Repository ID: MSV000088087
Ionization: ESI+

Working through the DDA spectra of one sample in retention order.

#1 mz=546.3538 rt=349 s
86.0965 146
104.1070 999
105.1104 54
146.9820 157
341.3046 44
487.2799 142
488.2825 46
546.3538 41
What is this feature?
C26H54NO7P, seen as [M+Na]+: LPC 18:0.
Peak assignments: 86.0965 = C5H12N+ | 104.1070 = C5H14NO+ | 146.9820 = C2H5NaO4P+ | 341.3046 = C21H41O3+ | 487.2799 = C23H45NaO7P+ loss of C3H9N | 546.3538 = C26H54NNaO7P+ (precursor)

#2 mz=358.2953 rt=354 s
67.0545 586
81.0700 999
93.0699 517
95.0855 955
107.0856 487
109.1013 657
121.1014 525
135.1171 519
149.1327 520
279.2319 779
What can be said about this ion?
The ion is C20H40NO4+.
Peak assignments: 67.0545 = C5H7+ | 81.0700 = C6H9+ | 93.0699 = C7H9+ | 95.0855 = C7H11+ | 107.0856 = C8H11+ | 109.1013 = C8H13+ | 121.1014 = C9H13+ | 135.1171 = C10H15+ | 149.1327 = C11H17+ | 279.2319 = C18H31O2+ loss of C2H9NO2

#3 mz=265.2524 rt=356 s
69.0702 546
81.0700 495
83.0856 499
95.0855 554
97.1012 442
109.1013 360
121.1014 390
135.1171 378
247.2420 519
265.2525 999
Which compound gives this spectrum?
The ion is C18H33O+. Likely class: Fatty Acyls.
Peak assignments: 69.0702 = C5H9+ | 81.0700 = C6H9+ | 83.0856 = C6H11+ | 95.0855 = C7H11+ | 97.1012 = C7H13+ | 109.1013 = C8H13+ | 121.1014 = C9H13+ | 135.1171 = C10H15+ | 247.2420 = C18H31+ loss of H2O | 265.2525 = C18H33O+ (precursor)

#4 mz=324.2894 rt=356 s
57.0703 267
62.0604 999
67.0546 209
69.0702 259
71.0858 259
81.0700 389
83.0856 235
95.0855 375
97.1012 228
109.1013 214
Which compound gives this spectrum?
Lipid: NAE 18:2 (C20H37NO2, [M+H]+).
Peak assignments: 57.0703 = C4H9+ | 62.0604 = C2H8NO+ | 67.0546 = C5H7+ | 69.0702 = C5H9+ | 71.0858 = C5H11+ | 81.0700 = C6H9+ | 83.0856 = C6H11+ | 95.0855 = C7H11+ | 97.1012 = C7H13+ | 109.1013 = C8H13+

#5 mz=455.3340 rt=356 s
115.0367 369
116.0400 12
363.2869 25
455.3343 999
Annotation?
Likely formula C24H48O6 ([M+Na]+, ion C24H48NaO6+).
Peak assignments: 115.0367 = C3H8NaO3+ | 363.2869 = C21H40NaO3+ loss of C3H8O3 | 455.3343 = C24H48NaO6+ (precursor)

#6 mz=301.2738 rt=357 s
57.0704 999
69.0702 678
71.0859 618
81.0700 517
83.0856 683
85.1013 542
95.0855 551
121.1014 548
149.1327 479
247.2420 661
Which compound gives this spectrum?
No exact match. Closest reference: 16-hydroxypalmitic acid, O=C(O)CCCCCCCCCCCCCCCO ([M+H]+ 273.2424), shifted by +28.0313 (+C2H4). 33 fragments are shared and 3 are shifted. That gives C18H36O3 ([M+H]+). Likely change: C2H4 more (chain two carbons longer, or two methyls). The formula is firmer than the structure.
Peak assignments: 57.0704 = C4H9+ | 69.0702 = C5H9+ | 71.0859 = C5H11+ | 81.0700 = C6H9+ | 83.0856 = C6H11+ | 85.1013 = C6H13+ | 95.0855 = C7H11+ | 121.1014 = C9H13+ | 149.1327 = C11H17+ | 247.2420 = C18H31+ loss of 3 H2O

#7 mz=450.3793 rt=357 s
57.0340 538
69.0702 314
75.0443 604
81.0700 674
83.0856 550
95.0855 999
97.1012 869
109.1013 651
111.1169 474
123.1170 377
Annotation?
The ion is C24H52NO6+.
Peak assignments: 57.0340 = C3H5O+ | 69.0702 = C5H9+ | 75.0443 = C3H7O2+ | 81.0700 = C6H9+ | 83.0856 = C6H11+ | 95.0855 = C7H11+ | 97.1012 = C7H13+ | 109.1013 = C8H13+ | 111.1169 = C8H15+ | 123.1170 = C9H15+

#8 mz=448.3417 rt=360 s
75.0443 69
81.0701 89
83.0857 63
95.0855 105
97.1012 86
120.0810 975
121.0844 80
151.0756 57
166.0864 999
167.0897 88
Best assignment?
The ion is C27H46NO4+. Likely class: Carboxylic acids and derivatives.
Peak assignments: 75.0443 = C3H7O2+ | 81.0701 = C6H9+ | 83.0857 = C6H11+ | 95.0855 = C7H11+ | 97.1012 = C7H13+ | 120.0810 = C8H10N+ | 151.0756 = C9H11O2+ | 166.0864 = C9H12NO2+

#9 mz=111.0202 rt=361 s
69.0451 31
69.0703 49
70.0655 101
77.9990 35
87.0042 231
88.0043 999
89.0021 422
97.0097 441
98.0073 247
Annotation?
Unknown.

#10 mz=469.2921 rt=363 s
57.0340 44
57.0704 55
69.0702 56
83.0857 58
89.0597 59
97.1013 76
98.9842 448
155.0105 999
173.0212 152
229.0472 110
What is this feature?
[M+H]+ of LPG O-16:1, C22H45O8P.
Peak assignments: 57.0340 = C3H5O+ | 57.0704 = C4H9+ | 69.0702 = C5H9+ | 83.0857 = C6H11+ | 89.0597 = C4H9O2+ | 97.1013 = C7H13+ | 98.9842 = H4O4P+ | 155.0105 = C3H8O5P+ | 173.0212 = C3H10O6P+ | 229.0472 = C6H14O7P+

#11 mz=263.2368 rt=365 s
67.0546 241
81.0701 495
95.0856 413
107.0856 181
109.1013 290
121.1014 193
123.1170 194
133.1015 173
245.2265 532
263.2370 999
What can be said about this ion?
The ion is C18H31O+. Likely class: Fatty Acyls.
Peak assignments: 67.0546 = C5H7+ | 81.0701 = C6H9+ | 95.0856 = C7H11+ | 107.0856 = C8H11+ | 109.1013 = C8H13+ | 121.1014 = C9H13+ | 123.1170 = C9H15+ | 133.1015 = C10H13+ | 245.2265 = C18H29+ loss of H2O | 263.2370 = C18H31O+ (precursor)

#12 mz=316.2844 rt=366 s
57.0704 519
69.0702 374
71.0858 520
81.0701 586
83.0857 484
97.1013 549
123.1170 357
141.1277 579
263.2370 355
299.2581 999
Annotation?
The ion is C18H38NO3+.
Peak assignments: 57.0704 = C4H9+ | 69.0702 = C5H9+ | 71.0858 = C5H11+ | 81.0701 = C6H9+ | 83.0857 = C6H11+ | 97.1013 = C7H13+ | 123.1170 = C9H15+ | 141.1277 = C9H17O+ | 263.2370 = C18H31O+ loss of 2 H2O + NH3 | 299.2581 = C18H35O3+ loss of NH3

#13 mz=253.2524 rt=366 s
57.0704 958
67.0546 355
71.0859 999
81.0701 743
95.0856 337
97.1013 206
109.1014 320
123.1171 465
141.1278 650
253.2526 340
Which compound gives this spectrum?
The ion is C17H33O+.
Peak assignments: 57.0704 = C4H9+ | 67.0546 = C5H7+ | 71.0859 = C5H11+ | 81.0701 = C6H9+ | 95.0856 = C7H11+ | 97.1013 = C7H13+ | 109.1014 = C8H13+ | 123.1171 = C9H15+ | 141.1278 = C9H17O+ | 253.2526 = C17H33O+ (precursor)

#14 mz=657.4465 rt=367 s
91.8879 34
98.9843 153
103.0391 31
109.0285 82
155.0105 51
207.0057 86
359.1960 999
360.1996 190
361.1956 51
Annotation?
Unassigned.

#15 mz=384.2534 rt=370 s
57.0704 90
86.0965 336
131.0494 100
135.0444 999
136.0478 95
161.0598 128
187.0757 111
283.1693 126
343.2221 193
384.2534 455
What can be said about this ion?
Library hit: guineensine; C24H33NO3; [M+H]+; CC(C)CNC(=O)C=CC=CCCCCCCC=Cc1ccc2c(c1)OCO2. Chain isomers are possible.
Peak assignments: 57.0704 = C4H9+ | 86.0965 = C5H12N+ | 131.0494 = C9H7O+ | 135.0444 = C8H7O2+ | 161.0598 = C10H9O2+ | 187.0757 = C12H11O2+ | 283.1693 = C19H23O2+ | 384.2534 = C24H34NO3+ (precursor)

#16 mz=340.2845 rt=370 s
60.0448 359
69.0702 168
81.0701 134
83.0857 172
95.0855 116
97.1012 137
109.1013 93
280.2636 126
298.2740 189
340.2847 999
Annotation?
Likely formula C20H37NO3 ([M+H]+, ion C20H38NO3+).
Peak assignments: 60.0448 = C2H6NO+ | 69.0702 = C5H9+ | 81.0701 = C6H9+ | 83.0857 = C6H11+ | 95.0855 = C7H11+ | 97.1012 = C7H13+ | 109.1013 = C8H13+ | 280.2636 = C18H34NO+ loss of C2H4O2 | 298.2740 = C18H36NO2+ loss of C2H2O | 340.2847 = C20H38NO3+ (precursor)

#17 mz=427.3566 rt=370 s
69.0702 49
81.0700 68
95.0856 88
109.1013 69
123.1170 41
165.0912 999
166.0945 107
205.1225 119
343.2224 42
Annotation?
The ion is C29H47O2+. Likely class: Prenol lipids.
Peak assignments: 69.0702 = C5H9+ | 81.0700 = C6H9+ | 95.0856 = C7H11+ | 109.1013 = C8H13+ | 123.1170 = C9H15+ | 165.0912 = C10H13O2+ | 205.1225 = C13H17O2+
Possible structures for C29H46O2 [M+H]+ (probability): 0.46 CC(C)=CCCC(C)=CCCC(C)CCCC1(C)CCc2c(C)c(O)c(C)c(C)c2O1 | 0.06 CC(C)=CCCC(C)=CCCC(C)=CCCC(C)CCc1c(C)c(O)c(C)c(C)c1O | 0.48 none of these

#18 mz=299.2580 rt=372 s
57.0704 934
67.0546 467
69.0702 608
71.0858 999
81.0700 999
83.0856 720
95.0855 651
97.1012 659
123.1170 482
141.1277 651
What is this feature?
The ion is C18H35O3+.
Peak assignments: 57.0704 = C4H9+ | 67.0546 = C5H7+ | 69.0702 = C5H9+ | 71.0858 = C5H11+ | 81.0700 = C6H9+ | 83.0856 = C6H11+ | 95.0855 = C7H11+ | 97.1012 = C7H13+ | 123.1170 = C9H15+ | 141.1277 = C9H17O+

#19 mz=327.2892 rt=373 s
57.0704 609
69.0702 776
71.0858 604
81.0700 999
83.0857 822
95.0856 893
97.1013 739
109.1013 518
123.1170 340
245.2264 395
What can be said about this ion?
The ion is C20H39O3+.
Peak assignments: 57.0704 = C4H9+ | 69.0702 = C5H9+ | 71.0858 = C5H11+ | 81.0700 = C6H9+ | 83.0857 = C6H11+ | 95.0856 = C7H11+ | 97.1013 = C7H13+ | 109.1013 = C8H13+ | 123.1170 = C9H15+ | 245.2264 = C18H29+ loss of C2H10O3

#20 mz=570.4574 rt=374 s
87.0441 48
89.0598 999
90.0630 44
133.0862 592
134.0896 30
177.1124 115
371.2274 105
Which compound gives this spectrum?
Likely formula C29H60O9 ([M+NH4]+, ion C29H64NO9+). Likely class: Organooxygen compounds.
Peak assignments: 87.0441 = C4H7O2+ | 89.0598 = C4H9O2+ | 133.0862 = C6H13O3+ | 177.1124 = C8H17O4+ | 371.2274 = C16H35O9+
Possible structures for C29H60O9 [M+NH4]+ (probability): 0.26 CCCCCCCCCCCC(C)OCCOCCOCCOCCOCCOCCOCCOCCO | 0.14 CCCCCCCCCCCCCOCCOCCOCCOCCOCCOCCOCCOCCO | 0.04 CCCCCCCCCCC(CC)OCCOCCOCCOCCOCCOCCOCCOCCO (in silico) | 0.03 CCCCCCC(CCCCCC)OCCOCCOCCOCCOCCOCCOCCOCCO (in silico) | 0.53 none of these

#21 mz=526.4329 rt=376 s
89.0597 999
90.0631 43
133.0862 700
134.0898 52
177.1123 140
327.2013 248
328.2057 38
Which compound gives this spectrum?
Likely formula C27H56O8 ([M+NH4]+, ion C27H60NO8+). Likely class: Organooxygen compounds.
Peak assignments: 327.2013 = C14H31O8+
Possible structures for C27H56O8 [M+NH4]+ (probability): 0.19 CCCCCCCCCCCCCOCCOCCOCCOCCOCCOCCOCCO | 0.10 CCCCCCCCCCCC(C)OCCOCCOCCOCCOCCOCCOCCO (in silico) | 0.71 none of these

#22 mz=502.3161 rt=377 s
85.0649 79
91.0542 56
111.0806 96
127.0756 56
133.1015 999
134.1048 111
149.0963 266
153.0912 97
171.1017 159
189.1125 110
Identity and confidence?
C29H40O6, [M+NH4]+: CCCc1ccc(C2OC(C(O)CO)C3OC(c4ccc(CCC)cc4)OC(CCC)C3O2)cc1 or an isomer (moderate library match).
Peak assignments: 85.0649 = C5H9O+ | 91.0542 = C7H7+ | 133.1015 = C10H13+ | 149.0963 = C10H13O+ | 153.0912 = C9H13O2+ | 171.1017 = C9H15O3+ | 189.1125 = C9H17O4+

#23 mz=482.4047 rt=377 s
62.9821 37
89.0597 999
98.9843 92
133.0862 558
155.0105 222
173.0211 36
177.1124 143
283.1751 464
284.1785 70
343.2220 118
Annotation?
Likely formula C25H52O7 ([M+NH4]+, ion C25H56NO7+).
Peak assignments: 283.1751 = C12H27O7+
Possible structures for C25H52O7 [M+NH4]+ (probability): 0.50 CCCCCCCCCCCCCOCCOCCOCCOCCOCCOCCO | 0.50 none of these

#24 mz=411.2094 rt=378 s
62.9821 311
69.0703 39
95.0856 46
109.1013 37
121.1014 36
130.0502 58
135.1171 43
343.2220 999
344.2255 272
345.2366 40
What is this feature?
Unknown.

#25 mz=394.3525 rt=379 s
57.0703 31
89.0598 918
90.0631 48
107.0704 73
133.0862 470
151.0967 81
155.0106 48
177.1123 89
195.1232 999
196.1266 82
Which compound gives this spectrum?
Likely formula C21H44O5 ([M+NH4]+, ion C21H48NO5+).
Peak assignments: 107.0704 = C4H11O3+ | 151.0967 = C6H15O4+ | 195.1232 = C8H19O5+
Possible structures for C21H44O5 [M+NH4]+ (probability): 0.13 2-[2-[2-(2-tridecoxyethoxy)ethoxy]ethoxy]ethanol, CCCCCCCCCCCCCOCCOCCOCCOCCO | 0.06 2-[2-[2-(2-tridecan-7-yloxyethoxy)ethoxy]ethoxy]ethanol, CCCCCCC(CCCCCC)OCCOCCOCCOCCO | 0.04 CCCCCCCCCCCC(C)OCCOCCOCCOCCO (in silico) | 0.77 none of these

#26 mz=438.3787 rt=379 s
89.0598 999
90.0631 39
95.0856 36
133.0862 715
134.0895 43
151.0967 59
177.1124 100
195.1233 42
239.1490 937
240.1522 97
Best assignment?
Likely formula C23H48O6 ([M+NH4]+, ion C23H52NO6+).
Peak assignments: 151.0967 = C6H15O4+ | 195.1233 = C8H19O5+ | 239.1490 = C10H23O6+
Possible structures for C23H48O6 [M+NH4]+ (probability): 0.22 2-[2-[2-[2-(2-tridecoxyethoxy)ethoxy]ethoxy]ethoxy]ethanol, CCCCCCCCCCCCCOCCOCCOCCOCCOCCO | 0.05 CCCCCCCCCCCC(C)OCCOCCOCCOCCOCCO (in silico) | 0.73 none of these

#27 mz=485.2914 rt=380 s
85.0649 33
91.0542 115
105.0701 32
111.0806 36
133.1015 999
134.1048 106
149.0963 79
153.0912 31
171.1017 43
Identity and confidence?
[M+H]+ of C29H40O6; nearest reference CCCc1ccc(C2OC(C(O)CO)C3OC(c4ccc(CCC)cc4)OC(CCC)C3O2)cc1, or a close isomer.
Peak assignments: 91.0542 = C7H7+ | 105.0701 = C8H9+ | 111.0806 = C7H11O+ | 133.1015 = C10H13+ | 149.0963 = C10H13O+ | 153.0912 = C9H13O2+

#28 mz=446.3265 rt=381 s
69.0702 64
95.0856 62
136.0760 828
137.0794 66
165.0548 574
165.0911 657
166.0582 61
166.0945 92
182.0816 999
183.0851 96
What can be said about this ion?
Lipid FA 18:1 amide of tyrosine (C27H43NO4, [M+H]+), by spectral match.
Peak assignments: 69.0702 = C5H9+ | 95.0856 = C7H11+ | 136.0760 = C8H10NO+ | 165.0548 = C9H9O3+ | 165.0911 = C10H13O2+ | 182.0816 = C9H12NO3+

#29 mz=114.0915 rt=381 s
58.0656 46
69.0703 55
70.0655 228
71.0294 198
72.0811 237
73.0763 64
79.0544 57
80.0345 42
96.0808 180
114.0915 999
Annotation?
The ion is C6H12NO+.
Peak assignments: 58.0656 = C3H8N+ loss of C3H4O | 69.0703 = C5H9+ loss of CH3NO | 70.0655 = C4H8N+ loss of C2H4O | 72.0811 = C4H10N+ loss of C2H2O | 79.0544 = C6H7+ loss of H2O + NH3 | 96.0808 = C6H10N+ loss of H2O | 114.0915 = C6H12NO+ (precursor)

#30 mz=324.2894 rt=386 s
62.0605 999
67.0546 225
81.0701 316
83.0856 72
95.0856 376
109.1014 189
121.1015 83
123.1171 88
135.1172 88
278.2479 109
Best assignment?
N-acylethanolamine; NAE 18:2; C20H37NO2; [M+H]+.
Peak assignments: 62.0605 = C2H8NO+ | 67.0546 = C5H7+ | 81.0701 = C6H9+ | 83.0856 = C6H11+ | 95.0856 = C7H11+ | 109.1014 = C8H13+ | 121.1015 = C9H13+ | 123.1171 = C9H15+ | 135.1172 = C10H15+ | 278.2479 = C18H32NO+ loss of C2H6O

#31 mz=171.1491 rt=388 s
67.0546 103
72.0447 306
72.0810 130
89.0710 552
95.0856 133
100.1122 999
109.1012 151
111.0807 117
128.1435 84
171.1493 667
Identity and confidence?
Likely formula C9H18N2O ([M+H]+, ion C9H19N2O+).
Peak assignments: 67.0546 = C5H7+ | 72.0447 = C3H6NO+ loss of C6H13N | 72.0810 = C4H10N+ loss of C5H9NO | 89.0710 = C3H9N2O+ loss of C6H10 | 95.0856 = C7H11+ loss of C2H8N2O | 100.1122 = C6H14N+ loss of C3H5NO | 109.1012 = C8H13+ loss of CH6N2O | 111.0807 = C7H11O+ loss of C2H8N2 | 128.1435 = C8H18N+ loss of HNCO | 171.1493 = C9H19N2O+ (precursor)
Possible structures for C9H18N2O [M+H]+ (probability): 0.04 3-amino-N-cyclohexylpropanamide, NCCC(=O)NC1CCCCC1 | 0.04 1-Cyclohexyl-3-ethylurea, CCNC(=O)NC1CCCCC1 | 0.03 2-amino-N-cyclohexylpropanamide, CC(N)C(=O)NC1CCCCC1 | 0.89 none of these

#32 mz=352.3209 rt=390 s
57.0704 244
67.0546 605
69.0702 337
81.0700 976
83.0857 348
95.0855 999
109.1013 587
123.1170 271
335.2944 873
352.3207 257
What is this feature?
Likely formula C22H38O2 ([M+NH4]+, ion C22H42NO2+).
Peak assignments: 57.0704 = C4H9+ | 67.0546 = C5H7+ | 69.0702 = C5H9+ | 81.0700 = C6H9+ | 83.0857 = C6H11+ | 95.0855 = C7H11+ | 109.1013 = C8H13+ | 123.1170 = C9H15+ | 335.2944 = C22H39O2+ loss of NH3 | 352.3207 = C22H42NO2+ (precursor)

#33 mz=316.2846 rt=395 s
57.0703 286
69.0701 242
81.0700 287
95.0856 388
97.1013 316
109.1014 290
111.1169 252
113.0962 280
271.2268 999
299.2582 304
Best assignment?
The ion is C18H38NO3+.
Peak assignments: 57.0703 = C4H9+ | 69.0701 = C5H9+ | 81.0700 = C6H9+ | 95.0856 = C7H11+ | 97.1013 = C7H13+ | 109.1014 = C8H13+ | 111.1169 = C8H15+ | 113.0962 = C7H13O+ | 271.2268 = C16H31O3+ loss of C2H7N | 299.2582 = C18H35O3+ loss of NH3

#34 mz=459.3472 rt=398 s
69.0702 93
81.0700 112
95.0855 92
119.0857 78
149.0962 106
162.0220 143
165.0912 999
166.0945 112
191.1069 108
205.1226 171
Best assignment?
The ion is C29H47O4+.
Peak assignments: 69.0702 = C5H9+ | 81.0700 = C6H9+ | 95.0855 = C7H11+ | 119.0857 = C9H11+ | 149.0962 = C10H13O+ | 165.0912 = C10H13O2+ | 191.1069 = C12H15O2+ | 205.1226 = C13H17O2+

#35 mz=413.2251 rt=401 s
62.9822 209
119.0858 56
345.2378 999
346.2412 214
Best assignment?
No annotation.

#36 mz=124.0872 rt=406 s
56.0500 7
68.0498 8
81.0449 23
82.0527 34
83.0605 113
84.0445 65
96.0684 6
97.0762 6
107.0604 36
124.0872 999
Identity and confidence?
The ion is C6H10N3+.
Peak assignments: 56.0500 = C3H6N+ loss of C3H4N2 | 68.0498 = C4H6N+ loss of C2H4N2 | 81.0449 = C4H5N2+ loss of C2H5N | 83.0605 = C4H7N2+ loss of C2H3N | 97.0762 = C5H9N2+ loss of HCN | 107.0604 = C6H7N2+ loss of NH3 | 124.0872 = C6H10N3+ (precursor)

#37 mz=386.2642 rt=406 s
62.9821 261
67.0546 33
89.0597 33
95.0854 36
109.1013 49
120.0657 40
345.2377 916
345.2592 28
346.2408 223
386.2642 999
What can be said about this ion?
Not annotated.

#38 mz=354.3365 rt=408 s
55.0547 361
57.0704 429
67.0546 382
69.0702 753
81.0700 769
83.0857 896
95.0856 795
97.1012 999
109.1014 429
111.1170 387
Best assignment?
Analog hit: FA 22:1 amide | [M+H]+ | delta +15.9949 | +O. (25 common, 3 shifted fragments) That gives C22H43NO2 ([M+H]+). The link is tentative.
Peak assignments: 55.0547 = C4H7+ | 57.0704 = C4H9+ | 67.0546 = C5H7+ | 69.0702 = C5H9+ | 81.0700 = C6H9+ | 83.0857 = C6H11+ | 95.0856 = C7H11+ | 97.1012 = C7H13+ | 109.1014 = C8H13+ | 111.1170 = C8H15+
